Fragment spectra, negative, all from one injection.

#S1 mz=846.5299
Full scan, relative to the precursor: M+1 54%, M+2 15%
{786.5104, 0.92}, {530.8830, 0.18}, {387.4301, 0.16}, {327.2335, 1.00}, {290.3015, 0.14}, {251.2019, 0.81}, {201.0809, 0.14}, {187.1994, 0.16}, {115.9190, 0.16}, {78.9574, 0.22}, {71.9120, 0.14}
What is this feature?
PC 16:2_22:6, C46H76NO8P, [M+HCOO]-; phosphatidylcholine by its class-specific fragments. Chain lengths come from the fragments; sn-positions and double-bond positions are open. Eluted at 4.3 min. CE 40.
Peak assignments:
  327.2335 = C22H31O2-
  251.2019 = C16H27O2-

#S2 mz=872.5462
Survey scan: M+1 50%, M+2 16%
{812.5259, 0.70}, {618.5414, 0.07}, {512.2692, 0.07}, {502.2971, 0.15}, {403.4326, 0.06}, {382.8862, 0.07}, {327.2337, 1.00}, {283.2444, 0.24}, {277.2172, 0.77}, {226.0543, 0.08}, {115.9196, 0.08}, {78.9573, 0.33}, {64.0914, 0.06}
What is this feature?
Head-group and chain ions give phosphatidylcholine: PC 18:3_22:6, C48H78NO8P, [M+HCOO]-. Eluted at 4.4 min. CE 40.
Peak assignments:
  502.2971 = C32H40NO4-
  327.2337 = C22H31O2-
  277.2172 = C18H29O2-

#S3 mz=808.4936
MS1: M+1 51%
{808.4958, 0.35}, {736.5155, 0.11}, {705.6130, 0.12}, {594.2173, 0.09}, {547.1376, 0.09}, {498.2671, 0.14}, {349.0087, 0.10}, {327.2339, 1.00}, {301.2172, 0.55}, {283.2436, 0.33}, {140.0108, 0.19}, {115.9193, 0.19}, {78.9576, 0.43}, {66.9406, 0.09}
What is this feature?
Fragments are those of a phosphatidylethanolamine. Mass fits PE 20:5_22:6, C47H72NO8P, as [M-H]-. Eluted at 4.5 min. CE 40.
Peak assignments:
  808.4958 = C47H71NO8P- precursor
  301.2172 = C20H29O2-
  283.2436 = C21H31-
  140.0108 = C2H7NO4P-

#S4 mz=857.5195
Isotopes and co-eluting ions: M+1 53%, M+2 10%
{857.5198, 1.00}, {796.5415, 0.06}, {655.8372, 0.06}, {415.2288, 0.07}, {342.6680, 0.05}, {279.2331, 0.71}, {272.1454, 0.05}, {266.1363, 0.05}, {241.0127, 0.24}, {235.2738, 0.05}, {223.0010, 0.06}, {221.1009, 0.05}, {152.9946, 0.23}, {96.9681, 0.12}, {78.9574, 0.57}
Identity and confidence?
Lipid: PI 18:2_18:2 (C45H79O13P, [M-H]-). Eluted at 4.5 min. CE 40.
Peak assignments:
  857.5198 = C45H78O13P- precursor
  415.2288 = C28H31O3-
  279.2331 = C18H31O2-
  223.0010 = C6H8O7P-

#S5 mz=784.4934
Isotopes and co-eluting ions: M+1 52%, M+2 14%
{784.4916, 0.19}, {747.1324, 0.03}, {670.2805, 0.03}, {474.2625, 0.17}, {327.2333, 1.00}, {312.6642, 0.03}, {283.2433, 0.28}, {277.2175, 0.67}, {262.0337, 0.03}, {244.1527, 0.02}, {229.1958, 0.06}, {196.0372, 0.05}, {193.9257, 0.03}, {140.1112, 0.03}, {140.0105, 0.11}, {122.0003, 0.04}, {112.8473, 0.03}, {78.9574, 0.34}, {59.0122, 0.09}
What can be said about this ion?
Lipid: PE 18:3_22:6 (C45H72NO8P, [M-H]-). Eluted at 4.7 min. CE 40.
Peak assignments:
  784.4916 = C45H71NO8P- precursor
  474.2625 = C23H41NO7P-
  327.2333 = C22H31O2-
  283.2433 = C21H31-
  277.2175 = C18H29O2-
  229.1958 = C17H25-
  196.0372 = C5H11NO5P-
  140.0105 = C6H4O4-•

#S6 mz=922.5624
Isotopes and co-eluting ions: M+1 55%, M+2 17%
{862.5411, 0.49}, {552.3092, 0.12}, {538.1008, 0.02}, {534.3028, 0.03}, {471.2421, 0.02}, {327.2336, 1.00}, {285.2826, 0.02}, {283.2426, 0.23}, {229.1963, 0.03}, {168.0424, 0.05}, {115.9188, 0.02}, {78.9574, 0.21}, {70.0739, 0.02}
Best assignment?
Level 3: PC 22:6_22:6 | C52H80NO8P | [M+HCOO]-. Double-bond positions are not determined. Eluted at 4.7 min. CE 40.
Peak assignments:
  862.5411 = C51H77NO8P-
  552.3092 = C29H47NO7P-
  327.2336 = C22H31O2-
  283.2426 = C21H31-
  168.0424 = C4H11NO4P-

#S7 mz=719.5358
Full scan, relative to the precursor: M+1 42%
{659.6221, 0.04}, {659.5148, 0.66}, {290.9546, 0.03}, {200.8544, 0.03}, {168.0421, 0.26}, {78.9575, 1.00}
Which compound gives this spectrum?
Lipid: SM 32:1;O2 (C37H75N2O6P, [M+HCOO]-). Eluted at 4.8 min. CE 40.
Peak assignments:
  659.5148 = C36H72N2O6P-
  168.0421 = C4H11NO4P-

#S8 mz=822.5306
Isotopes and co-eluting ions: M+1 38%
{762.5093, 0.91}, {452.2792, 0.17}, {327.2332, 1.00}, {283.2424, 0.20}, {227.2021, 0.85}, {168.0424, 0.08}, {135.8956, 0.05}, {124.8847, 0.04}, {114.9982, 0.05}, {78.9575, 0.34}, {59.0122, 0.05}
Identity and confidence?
Head-group and chain ions give phosphatidylcholine: PC 14:0_22:6, C44H76NO8P, [M+HCOO]-. Chain lengths come from the fragments; sn-positions and double-bond positions are open. Eluted at 4.8 min. CE 40.
Peak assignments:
  762.5093 = C43H73NO8P-
  327.2332 = C22H31O2-
  283.2424 = C21H31-
  227.2021 = C14H27O2-
  168.0424 = C4H11NO4P-

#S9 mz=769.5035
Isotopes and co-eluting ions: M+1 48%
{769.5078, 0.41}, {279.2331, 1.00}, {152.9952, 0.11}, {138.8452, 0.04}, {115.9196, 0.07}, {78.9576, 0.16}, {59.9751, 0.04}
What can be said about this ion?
[M-H]- of PG 18:2_18:2, C42H75O10P (rule-based lipid annotation). Eluted at 5.0 min. CE 40.
Peak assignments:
  769.5078 = C42H74O10P- precursor
  279.2331 = C18H31O2-
  152.9952 = C3H6O5P-

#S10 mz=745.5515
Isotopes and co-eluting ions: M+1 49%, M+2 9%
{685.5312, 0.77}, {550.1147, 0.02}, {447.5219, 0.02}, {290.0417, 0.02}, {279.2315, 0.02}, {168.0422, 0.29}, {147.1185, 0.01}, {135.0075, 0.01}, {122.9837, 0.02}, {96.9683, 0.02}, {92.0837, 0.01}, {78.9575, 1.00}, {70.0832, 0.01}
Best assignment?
Fragments are those of a sphingomyelin. Mass fits SM 34:2;O2, C39H77N2O6P, as [M+HCOO]-. Sum composition; the individual chains are not resolved. Eluted at 5.0 min. CE 40.
Peak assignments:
  168.0422 = C4H11NO4P-

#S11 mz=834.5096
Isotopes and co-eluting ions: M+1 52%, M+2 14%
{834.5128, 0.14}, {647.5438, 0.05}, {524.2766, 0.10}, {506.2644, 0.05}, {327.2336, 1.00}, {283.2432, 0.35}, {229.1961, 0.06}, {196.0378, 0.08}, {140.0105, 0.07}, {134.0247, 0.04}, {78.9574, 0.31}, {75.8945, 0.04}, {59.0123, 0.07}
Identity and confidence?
[M-H]- of PE 22:6_22:6, C49H74NO8P (rule-based lipid annotation). Eluted at 5.0 min. CE 40.
Peak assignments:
  834.5128 = C49H73NO8P- precursor
  524.2766 = C27H43NO7P-
  327.2336 = C22H31O2-
  283.2432 = C21H31-
  229.1961 = C17H25-
  196.0378 = C5H11NO5P-
  134.0247 = C7H4NO2-

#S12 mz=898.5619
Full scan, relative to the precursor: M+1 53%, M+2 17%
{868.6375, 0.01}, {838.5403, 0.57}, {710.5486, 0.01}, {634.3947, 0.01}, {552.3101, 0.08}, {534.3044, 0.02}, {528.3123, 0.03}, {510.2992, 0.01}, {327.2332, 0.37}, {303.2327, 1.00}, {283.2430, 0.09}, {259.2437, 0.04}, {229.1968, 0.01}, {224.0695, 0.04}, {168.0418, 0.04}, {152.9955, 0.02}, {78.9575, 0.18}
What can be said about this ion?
Lipid: PC 20:4_22:6 (C50H80NO8P, [M+HCOO]-). Eluted at 5.1 min. CE 40.
Peak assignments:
  838.5403 = C49H77NO8P-
  552.3101 = C29H47NO7P-
  327.2332 = C22H31O2-
  303.2327 = C20H31O2-
  283.2430 = C21H31-
  259.2437 = C19H31-
  224.0695 = C7H15NO5P-

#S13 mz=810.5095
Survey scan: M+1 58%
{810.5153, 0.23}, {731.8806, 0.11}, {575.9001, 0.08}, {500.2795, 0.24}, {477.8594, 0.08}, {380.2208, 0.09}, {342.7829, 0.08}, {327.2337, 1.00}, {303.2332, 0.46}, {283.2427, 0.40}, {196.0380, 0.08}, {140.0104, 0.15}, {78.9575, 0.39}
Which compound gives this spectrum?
[M-H]- of PE 20:4_22:6, C47H74NO8P (rule-based lipid annotation). Chain lengths come from the fragments; sn-positions and double-bond positions are open. Eluted at 5.1 min. CE 40.
Peak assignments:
  810.5153 = C47H73NO8P- precursor
  380.2208 = C17H35NO6P-
  327.2337 = C22H31O2-
  303.2332 = C20H31O2-
  283.2427 = C21H31-
  196.0380 = C5H11NO5P-

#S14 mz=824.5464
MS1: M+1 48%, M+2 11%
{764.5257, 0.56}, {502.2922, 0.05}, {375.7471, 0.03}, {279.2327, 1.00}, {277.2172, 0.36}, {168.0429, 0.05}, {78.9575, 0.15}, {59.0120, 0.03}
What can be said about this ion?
PC 18:2_18:3, C44H78NO8P, [M+HCOO]-; phosphatidylcholine by its class-specific fragments. Eluted at 5.2 min. CE 40.
Peak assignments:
  502.2922 = C25H45NO7P-
  279.2327 = C18H31O2-
  277.2172 = C18H29O2-
  168.0429 = C4H11NO4P-

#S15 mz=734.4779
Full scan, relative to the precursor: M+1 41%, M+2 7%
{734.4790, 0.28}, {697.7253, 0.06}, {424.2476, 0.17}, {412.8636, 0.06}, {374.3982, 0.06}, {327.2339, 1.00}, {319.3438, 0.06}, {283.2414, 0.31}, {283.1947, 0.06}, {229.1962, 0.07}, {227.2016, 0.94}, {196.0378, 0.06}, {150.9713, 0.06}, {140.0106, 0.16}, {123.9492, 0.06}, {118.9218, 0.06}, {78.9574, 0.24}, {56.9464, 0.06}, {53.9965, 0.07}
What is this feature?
Lipid: PE 14:0_22:6 (C41H70NO8P, [M-H]-). Double-bond positions are not determined. Eluted at 5.2 min. CE 40.
Peak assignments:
  734.4790 = C41H69NO8P- precursor
  229.1962 = C17H25-
  227.2016 = C14H27O2-
  196.0378 = C5H11NO5P-
  140.0106 = C6H4O4-•

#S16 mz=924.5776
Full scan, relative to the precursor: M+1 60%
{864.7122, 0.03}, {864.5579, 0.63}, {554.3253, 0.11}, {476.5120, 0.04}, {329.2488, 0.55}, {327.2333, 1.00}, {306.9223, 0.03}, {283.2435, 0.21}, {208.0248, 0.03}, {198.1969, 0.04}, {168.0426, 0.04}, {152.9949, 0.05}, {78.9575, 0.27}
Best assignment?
Fragments are those of a phosphatidylcholine. Mass fits PC 22:5_22:6, C52H82NO8P, as [M+HCOO]-. Eluted at 5.2 min. CE 40.
Peak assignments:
  329.2488 = C22H33O2-
  327.2333 = C22H31O2-
  283.2435 = C21H31-
  168.0426 = C4H11NO4P-
  152.9949 = C3H6O5P-

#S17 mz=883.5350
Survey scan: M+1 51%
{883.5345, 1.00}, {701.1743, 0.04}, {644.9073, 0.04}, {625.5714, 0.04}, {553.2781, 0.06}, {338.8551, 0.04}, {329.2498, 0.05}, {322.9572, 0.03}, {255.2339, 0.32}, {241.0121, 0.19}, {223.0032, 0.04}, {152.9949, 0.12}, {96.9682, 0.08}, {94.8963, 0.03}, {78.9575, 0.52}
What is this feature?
phosphatidylinositol; PI 16:0_22:5; C47H81O13P; [M-H]-. Eluted at 5.3 min. CE 40.
Peak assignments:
  883.5345 = C47H80O13P- precursor
  625.5714 = C46H73-
  553.2781 = C25H46O11P-
  241.0121 = C6H10O8P-
  152.9949 = C3H6O5P-

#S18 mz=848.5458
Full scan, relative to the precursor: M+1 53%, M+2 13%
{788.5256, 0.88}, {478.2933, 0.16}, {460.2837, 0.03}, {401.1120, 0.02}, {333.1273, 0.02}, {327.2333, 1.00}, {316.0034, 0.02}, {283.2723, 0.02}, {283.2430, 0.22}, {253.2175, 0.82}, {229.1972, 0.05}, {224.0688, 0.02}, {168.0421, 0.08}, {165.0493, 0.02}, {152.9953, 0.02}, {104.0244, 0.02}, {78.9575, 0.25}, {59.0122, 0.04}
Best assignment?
[M+HCOO]- of PC 16:1_22:6, C46H78NO8P (rule-based lipid annotation). Chain lengths come from the fragments; sn-positions and double-bond positions are open. Eluted at 5.3 min. CE 40.
Peak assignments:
  788.5256 = C45H75NO8P-
  478.2933 = C23H45NO7P-
  327.2333 = C22H31O2-
  283.2430 = C21H31-
  253.2175 = C16H29O2-
  168.0421 = C4H11NO4P-

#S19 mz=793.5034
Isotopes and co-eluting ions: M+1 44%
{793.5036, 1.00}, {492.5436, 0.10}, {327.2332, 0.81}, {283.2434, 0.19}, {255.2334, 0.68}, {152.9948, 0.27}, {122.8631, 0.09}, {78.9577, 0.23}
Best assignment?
[M-H]- of PG 16:0_22:6, C44H75O10P (rule-based lipid annotation). Double-bond positions are not determined. Eluted at 5.3 min. CE 40.
Peak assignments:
  793.5036 = C44H74O10P- precursor
  327.2332 = C22H31O2-
  283.2434 = C21H31-
  255.2334 = C16H31O2-
  152.9948 = C3H6O5P-

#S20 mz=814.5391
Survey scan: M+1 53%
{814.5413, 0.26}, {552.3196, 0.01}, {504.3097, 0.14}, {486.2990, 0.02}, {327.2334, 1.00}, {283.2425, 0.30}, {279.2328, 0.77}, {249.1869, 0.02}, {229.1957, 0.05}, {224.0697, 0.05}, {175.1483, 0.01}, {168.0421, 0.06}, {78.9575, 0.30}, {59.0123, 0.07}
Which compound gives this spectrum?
Ion C47H77NO8P-, likely [M-H]- of C47H78NO8P; structure open. Class: Glycerophospholipids. Eluted at 5.3 min. CE 40.
Ranked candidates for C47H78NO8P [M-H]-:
  CCC=CCC=CCC=CCC=CCC=CCC=CCCC(=O)OC(COC(=O)CCCCCCCC=CCC=CCCCCC)COP(=O)(O)OCCN(C)C: 0.30
  CCC=CCC=CCC=CCC=CCC=CCC=CCCC(=O)OCC(COP(=O)(O)OCCN(C)C)OC(=O)CCCCCCCC=CCC=CCCCCC: 0.29
  CCC=CCC=CCC=CCC=CCC=CCCCC(=O)OCC(COP(=O)(O)OCCN(C)C)OC(=O)CCCCCCC=CCC=CCC=CCCCCC: 0.04
  something else: 0.37
Peak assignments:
  814.5413 = C47H77NO8P- precursor
  504.3097 = C25H47NO7P-
  327.2334 = C22H31O2-
  283.2425 = C21H31-
  279.2328 = C18H31O2-
  229.1957 = C17H25-
  224.0697 = C7H15NO5P-
  168.0421 = C4H11NO4P-

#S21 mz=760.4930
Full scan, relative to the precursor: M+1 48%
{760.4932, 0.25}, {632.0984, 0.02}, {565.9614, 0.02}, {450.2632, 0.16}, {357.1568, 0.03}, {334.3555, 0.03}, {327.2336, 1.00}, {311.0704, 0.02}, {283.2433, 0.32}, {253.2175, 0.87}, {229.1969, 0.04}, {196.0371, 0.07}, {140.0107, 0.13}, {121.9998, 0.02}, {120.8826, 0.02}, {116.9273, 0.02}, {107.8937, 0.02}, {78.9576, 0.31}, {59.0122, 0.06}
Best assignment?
Lipid: PE 16:1_22:6 (C43H72NO8P, [M-H]-). Eluted at 5.3 min. CE 40.
Peak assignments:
  760.4932 = C43H71NO8P- precursor
  327.2336 = C22H31O2-
  283.2433 = C21H31-
  253.2175 = C16H29O2-
  229.1969 = C17H25-
  196.0371 = C5H11NO5P-
  140.0107 = C6H4O4-•

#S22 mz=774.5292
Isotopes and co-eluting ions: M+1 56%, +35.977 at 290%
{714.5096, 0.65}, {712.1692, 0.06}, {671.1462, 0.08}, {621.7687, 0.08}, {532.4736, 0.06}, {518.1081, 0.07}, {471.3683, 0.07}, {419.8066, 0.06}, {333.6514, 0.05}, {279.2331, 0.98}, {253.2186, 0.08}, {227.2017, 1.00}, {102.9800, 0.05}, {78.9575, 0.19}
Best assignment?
Lipid: PC 14:0_18:2 (C40H76NO8P, [M+HCOO]-). Eluted at 5.4 min. CE 40.
Peak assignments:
  714.5096 = C39H73NO8P-
  532.4736 = C34H62NO3-
  471.3683 = C27H51O6-
  279.2331 = C18H31O2-
  227.2017 = C14H27O2-

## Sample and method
Species: Mus musculus
Mass spectrometer: Thermo Q Exactive Plus Orbitrap
Study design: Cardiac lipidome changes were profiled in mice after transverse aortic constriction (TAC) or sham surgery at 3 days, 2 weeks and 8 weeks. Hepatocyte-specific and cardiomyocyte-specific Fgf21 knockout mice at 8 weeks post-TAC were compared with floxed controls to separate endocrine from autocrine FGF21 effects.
Time: 3 days post-surgery
Treatment: sham surgery (control)
Genotype: Fgf21 floxed control (wild type)
Material: heart
Method: negative ion mode, reversed phase C18
Dataset: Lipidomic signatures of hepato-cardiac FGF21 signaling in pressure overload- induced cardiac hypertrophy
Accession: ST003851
